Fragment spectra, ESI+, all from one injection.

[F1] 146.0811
(82.0651,144)[C5H8N+] (86.0596,35) (99.1059,32) (99.1109,51) (99.1160,33) (100.0755,932)[C5H10NO+] (101.0485,23) (101.0538,47) (101.0592,59)[C5H9O2+] (101.0791,29)
(102.0440,16) (102.0495,28) (102.0549,25) (103.0601,18) (103.0661,16) (103.9555,91) (104.0084,30) (105.9538,135) (122.0190,31) (123.9639,27)
(124.0149,30) (128.0704,70)[C6H10NO2+] (128.9507,18) (137.8809,17) (141.0656,25) (141.0750,32) (141.0843,18) (146.0810,999)[C6H12NO3+ (precursor)]
ID: Likely formula C6H11NO3 ([M+H]+, ion C6H12NO3+). (p = 0.95). Retention 8.4 min.
Ranked candidates for C6H11NO3 [M+H]+: CN1CC(O)CC1C(=O)O (6%) | O=C(O)C1CCC(O)CN1 (6%) | other (88%)

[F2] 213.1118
(79.0541,43)[C6H7+] (81.0697,41)[C6H9+] (84.9598,64) (89.0595,18) (93.0696,41)[C7H9+] (95.0491,20) (95.0855,57)[C7H11+] (99.0441,19) (107.0490,412)[C7H7O+] (107.0853,38)
(113.9633,21) (117.0698,18) (121.1012,23) (131.9297,18) (135.0803,240)[C9H11O+] (149.1320,17) (151.0389,20) (153.0547,20) (154.9669,45) (163.0751,325)[C10H11O2+]
(164.0779,18) (167.0701,999)[C9H11O3+] (168.0734,68) (177.1635,18) (180.0775,22) (195.0656,23) (195.1015,261)[C11H15O3+] (213.1102,17)[C11H17O4+ (precursor)]
ID: Composition C11H17O4+; not identified further. Likely class: Phenols. (p = 1.00). Retention 8.3 min.

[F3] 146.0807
(82.0649,150)[C5H8N+] (86.0598,44)[C4H8NO+] (99.1048,40) (99.1120,93) (100.0754,991)[C5H10NO+] (101.0517,108) (101.0591,43)[C5H9O2+] (102.0469,67) (103.0567,38) (103.9554,68)
(104.0084,49) (104.0739,28) (105.1147,24) (105.9536,165) (122.0186,30) (123.9640,25) (124.0145,46) (124.0237,26) (128.0705,51)[C6H10NO2+] (128.9508,30)
(137.8680,29) (141.0703,68) (146.0806,999)[C6H12NO3+ (precursor)]
ID: Likely formula C6H11NO3 ([M+H]+, ion C6H12NO3+). (p = 0.94). Retention 8.2 min.
Ranked candidates for C6H11NO3 [M+H]+: CN1CC(O)CC1C(=O)O (6%) | O=C(O)C1CCC(O)CN1 (6%) | other (88%)

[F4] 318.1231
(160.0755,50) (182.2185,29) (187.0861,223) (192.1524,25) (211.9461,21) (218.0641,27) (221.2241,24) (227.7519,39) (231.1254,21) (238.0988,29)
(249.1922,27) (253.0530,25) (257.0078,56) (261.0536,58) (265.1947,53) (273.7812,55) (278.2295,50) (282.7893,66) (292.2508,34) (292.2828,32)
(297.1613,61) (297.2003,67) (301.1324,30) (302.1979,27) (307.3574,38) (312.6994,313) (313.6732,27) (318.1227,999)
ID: Unassigned. Retention 8.2 min.

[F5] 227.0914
(55.9344,31) (93.0696,30) (96.9606,84) (99.9687,81) (101.9644,32) (107.0853,33) (109.1007,74)[C8H13+] (117.9344,30) (117.9790,29) (128.9501,81)
(135.1161,33) (135.9449,35) (140.0465,68) (143.9588,40) (145.9294,260) (149.0592,33) (149.1319,36) (151.0385,72)[C8H7O3+] (151.1111,39) (153.0542,85)[C8H9O3+]
(155.0699,107)[C8H11O3+] (163.9399,268) (167.0701,109)[C9H11O3+] (170.0569,999)[C8H10O4+•] (171.0604,151) (181.0490,153)[C9H9O4+] (198.0893,54) (209.0807,36)
ID: Likely formula C11H14O5 ([M+H]+, ion C11H15O5+). (p = 0.97). Retention 8.3 min.

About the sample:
Listed for the study as a whole: Aspergillaceae sp., Meruliaceae sp.
Acquired on: Q Exactive Plus
Material: unwetted wood shavings
Extract: 50/50 methanol/water
Project: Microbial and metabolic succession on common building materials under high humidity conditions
Keywords: metabolomics, built environment, wood
